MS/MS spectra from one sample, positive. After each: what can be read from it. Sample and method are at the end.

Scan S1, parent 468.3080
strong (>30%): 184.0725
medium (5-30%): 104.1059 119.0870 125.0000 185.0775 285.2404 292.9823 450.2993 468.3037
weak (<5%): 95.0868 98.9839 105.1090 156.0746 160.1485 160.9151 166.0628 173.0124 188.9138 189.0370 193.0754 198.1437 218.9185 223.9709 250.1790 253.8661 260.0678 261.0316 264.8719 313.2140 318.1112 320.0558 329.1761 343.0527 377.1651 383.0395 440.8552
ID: Lipid: LPC 14:0 (C22H46NO7P, [M+H]+). Eluted at 6.0 min.
Fragment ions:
104.1059 C5H14NO+
125.0000 C2H6O4P+
285.2404 C17H33O3+ (C5H14NO4P lost)
313.2140 C14H34O5P+ (C8H13NO2 lost)
450.2993 C22H45NO6P+ (H2O lost)
468.3037 C22H47NO7P+ precursor

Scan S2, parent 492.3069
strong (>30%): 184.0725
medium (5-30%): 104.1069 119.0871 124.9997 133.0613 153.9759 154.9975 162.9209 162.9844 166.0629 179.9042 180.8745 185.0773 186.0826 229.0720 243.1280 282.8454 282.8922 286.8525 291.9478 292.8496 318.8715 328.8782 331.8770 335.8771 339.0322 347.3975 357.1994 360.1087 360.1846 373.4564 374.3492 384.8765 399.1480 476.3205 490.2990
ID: Level 3: LPC 16:2 | C24H46NO7P | [M+H]+. Eluted at 6.1 min.
Fragment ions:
104.1069 C5H14NO+
124.9997 C2H6O4P+
166.0629 C5H13NO3P+

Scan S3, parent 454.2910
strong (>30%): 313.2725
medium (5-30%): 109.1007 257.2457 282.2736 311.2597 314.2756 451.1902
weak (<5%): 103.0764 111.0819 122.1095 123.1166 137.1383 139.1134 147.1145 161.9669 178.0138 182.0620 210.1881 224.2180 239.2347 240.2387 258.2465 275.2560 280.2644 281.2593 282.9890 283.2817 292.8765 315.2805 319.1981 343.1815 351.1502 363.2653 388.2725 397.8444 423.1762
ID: Fragments are those of a lysophosphatidylethanolamine. Mass fits LPE 16:0, C21H44NO7P, as [M+H]+. Eluted at 6.6 min.
Fragment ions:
109.1007 C8H13+
239.2347 C16H31O+
257.2457 C16H33O2+ (C5H12NO5P lost)
275.2560 C16H35O3+ (C5H10NO4P lost)
280.2644 C18H34NO+ (C3H11O6P lost)
311.2597 C19H35O3+ (C2H10NO4P lost)
313.2725 C19H37O3+ (C2H8NO4P lost)

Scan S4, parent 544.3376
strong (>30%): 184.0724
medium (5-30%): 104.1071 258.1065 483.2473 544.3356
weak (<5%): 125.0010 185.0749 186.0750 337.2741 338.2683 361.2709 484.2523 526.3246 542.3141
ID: Fragments are those of a lysophosphatidylcholine. Mass fits LPC 20:4, C28H50NO7P, as [M+H]+. Eluted at 6.6 min.
Fragment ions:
104.1071 C5H14NO+
526.3246 C28H49NO6P+ (H2O lost)
544.3356 C28H51NO7P+ precursor

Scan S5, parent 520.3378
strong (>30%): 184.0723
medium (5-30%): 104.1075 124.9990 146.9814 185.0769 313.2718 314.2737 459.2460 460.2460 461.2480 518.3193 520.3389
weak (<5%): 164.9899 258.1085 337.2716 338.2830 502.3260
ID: C26H51NO7P+; most likely C26H50NO7P as [M+H]+. No structure assigned. Class: Glycerophospholipids. Confidence 0.98. Eluted at 6.6 min.
Fragment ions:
104.1075 C5H14NO+
124.9990 C2H6O4P+
258.1085 C8H21NO6P+
313.2718 C19H37O3+
502.3260 C26H49NO6P+ (H2O lost)
520.3389 C26H51NO7P+ precursor

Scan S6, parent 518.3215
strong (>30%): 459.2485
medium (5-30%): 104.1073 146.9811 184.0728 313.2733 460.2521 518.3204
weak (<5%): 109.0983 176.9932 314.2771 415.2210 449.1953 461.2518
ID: Lipid LPC 16:0 (C24H50NO7P, [M+Na]+); chains and positions are not fixed. Confidence 0.95. Eluted at 6.8 min.
Fragment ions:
104.1073 C5H14NO+
146.9811 C2H5NaO4P+
313.2733 C19H37O3+
459.2485 C21H41NaO7P+ (C3H9N lost)
518.3204 C24H50NNaO7P+ precursor

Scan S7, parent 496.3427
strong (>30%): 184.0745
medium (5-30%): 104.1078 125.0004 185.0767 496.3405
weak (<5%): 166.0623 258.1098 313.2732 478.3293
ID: The ion is C24H51NO7P+. Class: Glycerophospholipids. Confidence 0.99. Eluted at 6.8 min.
Fragment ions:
104.1078 C5H14NO+
125.0004 C2H6O4P+
313.2732 C19H37O3+ (C5H14NO4P lost)
478.3293 C24H49NO6P+ (H2O lost)
496.3405 C24H51NO7P+ precursor

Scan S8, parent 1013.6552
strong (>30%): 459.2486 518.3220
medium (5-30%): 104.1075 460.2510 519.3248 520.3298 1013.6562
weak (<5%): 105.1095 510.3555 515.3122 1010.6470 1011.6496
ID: The ion is C48H100N2NaO14P2+. Class: Glycerophospholipids. Confidence 0.99. Eluted at 6.8 min.
Fragment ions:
104.1075 C5H14NO+

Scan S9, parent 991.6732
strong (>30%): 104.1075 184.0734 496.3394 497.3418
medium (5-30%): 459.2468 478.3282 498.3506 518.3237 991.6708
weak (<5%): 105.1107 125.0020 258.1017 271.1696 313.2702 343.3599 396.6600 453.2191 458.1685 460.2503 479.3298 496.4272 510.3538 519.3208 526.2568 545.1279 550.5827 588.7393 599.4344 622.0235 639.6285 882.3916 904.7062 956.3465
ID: The ion is C48H101N2O14P2+. Class: Glycerophospholipids. Confidence 0.98. Eluted at 6.8 min.
Fragment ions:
104.1075 C5H14NO+
991.6708 C48H101N2O14P2+ precursor

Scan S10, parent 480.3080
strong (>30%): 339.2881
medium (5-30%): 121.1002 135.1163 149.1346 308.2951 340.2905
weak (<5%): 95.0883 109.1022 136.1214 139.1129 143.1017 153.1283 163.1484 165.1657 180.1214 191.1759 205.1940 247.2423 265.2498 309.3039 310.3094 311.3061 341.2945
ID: lysophosphatidylethanolamine; LPE 18:1; C23H46NO7P; [M+H]+. Double-bond position and branching are not determined. Eluted at 6.8 min.
Fragment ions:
109.1022 C8H13+
121.1002 C9H13+
135.1163 C10H15+
265.2498 C18H33O+
308.2951 C20H38NO+ (C3H9O6P lost)
339.2881 C21H39O3+ (C2H8NO4P lost)

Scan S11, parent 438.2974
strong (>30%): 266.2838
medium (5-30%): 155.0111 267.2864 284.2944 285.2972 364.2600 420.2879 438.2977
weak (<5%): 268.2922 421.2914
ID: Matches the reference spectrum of LPE O-16:1: C21H44NO6P, ion [M+H]+. Class: ether lysophosphatidylethanolamine. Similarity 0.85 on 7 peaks. Eluted at 7.0 min.
Fragment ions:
266.2838 C18H36N+ (C3H9O6P lost)
284.2944 C18H38NO+ (C3H7O5P lost)
364.2600 C18H39NO4P+ (C3H6O2 lost)
420.2879 C21H43NO5P+ (H2O lost)
438.2977 C21H45NO6P+ precursor

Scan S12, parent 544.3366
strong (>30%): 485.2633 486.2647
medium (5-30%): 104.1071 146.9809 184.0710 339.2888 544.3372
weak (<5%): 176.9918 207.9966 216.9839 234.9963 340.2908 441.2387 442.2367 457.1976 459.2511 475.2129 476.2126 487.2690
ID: The ion is C26H52NNaO7P+. Class: Glycerophospholipids. Confidence 1.00. Eluted at 7.0 min.
Fragment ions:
104.1071 C5H14NO+
146.9809 C2H5NaO4P+
485.2633 C23H43NaO7P+ (C3H9N lost)
544.3372 C26H52NNaO7P+ precursor

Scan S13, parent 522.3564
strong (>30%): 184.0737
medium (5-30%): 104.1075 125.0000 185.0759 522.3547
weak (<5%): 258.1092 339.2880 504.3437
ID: Fragments are those of a lysophosphatidylcholine. Mass fits LPC 18:1, C26H52NO7P, as [M+H]+. Eluted at 7.0 min.
Fragment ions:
104.1075 C5H14NO+
125.0000 C2H6O4P+
504.3437 C26H51NO6P+ (H2O lost)
522.3547 C26H53NO7P+ precursor

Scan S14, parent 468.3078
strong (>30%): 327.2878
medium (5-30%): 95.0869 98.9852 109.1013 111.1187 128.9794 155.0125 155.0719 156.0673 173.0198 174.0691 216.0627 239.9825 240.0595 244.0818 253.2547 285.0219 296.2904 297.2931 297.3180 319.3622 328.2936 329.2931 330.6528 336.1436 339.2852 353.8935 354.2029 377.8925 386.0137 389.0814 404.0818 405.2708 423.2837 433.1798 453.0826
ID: [M+H]+ of LPE 17:0, C22H46NO7P (rule-based lipid annotation). Eluted at 7.1 min.
Fragment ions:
98.9852 H4O4P+
109.1013 C8H13+
173.0198 C3H10O6P+
216.0627 C5H15NO6P+
327.2878 C20H39O3+ (C2H8NO4P lost)
354.2029 C15H33NO6P+ (C7H14O lost)
423.2837 C21H44O6P+ (CH3NO lost)

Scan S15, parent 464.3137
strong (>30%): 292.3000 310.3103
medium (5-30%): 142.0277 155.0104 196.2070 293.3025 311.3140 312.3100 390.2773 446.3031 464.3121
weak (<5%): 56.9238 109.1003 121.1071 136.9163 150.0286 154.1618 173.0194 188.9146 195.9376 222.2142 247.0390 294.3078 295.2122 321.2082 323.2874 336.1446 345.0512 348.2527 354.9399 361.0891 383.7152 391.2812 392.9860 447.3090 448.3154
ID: Tentative: LPE O-18:2 (C23H46NO6P, [M+H]+). Compound class: ether lysophosphatidylethanolamine. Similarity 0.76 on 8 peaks. Eluted at 7.2 min.
Fragment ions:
155.0104 C3H8O5P+
173.0194 C3H10O6P+
292.3000 C20H38N+ (C3H9O6P lost)
310.3103 C20H40NO+ (C3H7O5P lost)
390.2773 C20H41NO4P+ (C3H6O2 lost)
446.3031 C23H45NO5P+ (H2O lost)
464.3121 C23H47NO6P+ precursor

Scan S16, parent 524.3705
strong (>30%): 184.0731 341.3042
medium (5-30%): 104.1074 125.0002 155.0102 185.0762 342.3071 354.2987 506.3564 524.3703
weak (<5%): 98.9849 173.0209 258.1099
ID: Lipid: LPC 18:0 (C26H54NO7P, [M+H]+). Eluted at 7.6 min.
Fragment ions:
104.1074 C5H14NO+
125.0002 C2H6O4P+
155.0102 C3H8O5P+
173.0209 C3H10O6P+
341.3042 C21H41O3+ (C5H14NO4P lost)
354.2987 C21H40NO3+ (C5H15O4P lost)
506.3564 C26H53NO6P+ (H2O lost)
524.3703 C26H55NO7P+ precursor

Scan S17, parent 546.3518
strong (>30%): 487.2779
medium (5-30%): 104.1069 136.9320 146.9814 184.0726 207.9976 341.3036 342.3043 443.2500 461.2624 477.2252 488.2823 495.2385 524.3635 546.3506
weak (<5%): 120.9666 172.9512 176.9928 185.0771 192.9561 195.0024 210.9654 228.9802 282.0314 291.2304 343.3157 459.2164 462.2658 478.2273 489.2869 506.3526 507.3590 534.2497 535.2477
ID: [M+Na]+ of C26H54NO7P. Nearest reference: LPC 18:0; the fit is partial. Belongs to lysophosphatidylcholine. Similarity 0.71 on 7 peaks. Eluted at 7.6 min.
Fragment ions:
104.1069 C5H14NO+
146.9814 C2H5NaO4P+
341.3036 C21H41O3+
443.2500 C21H41NaO6P+ (C5H13NO lost)
487.2779 C23H45NaO7P+ (C3H9N lost)
546.3506 C26H54NNaO7P+ precursor

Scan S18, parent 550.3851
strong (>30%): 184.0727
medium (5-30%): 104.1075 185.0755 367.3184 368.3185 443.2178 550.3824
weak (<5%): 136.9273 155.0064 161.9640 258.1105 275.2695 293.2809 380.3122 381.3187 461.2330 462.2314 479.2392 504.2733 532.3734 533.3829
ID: Lipid: LPC 20:1 (C28H56NO7P, [M+H]+). Eluted at 7.8 min.
Fragment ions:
104.1075 C5H14NO+
367.3184 C23H43O3+ (C5H14NO4P lost)
380.3122 C23H42NO3+ (C5H15O4P lost)
532.3734 C28H55NO6P+ (H2O lost)
550.3824 C28H57NO7P+ precursor

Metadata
Organism: Homo sapiens
MS platform: maXis
Material: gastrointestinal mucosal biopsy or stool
Method: organic extract, maXis
Title: Human dataset
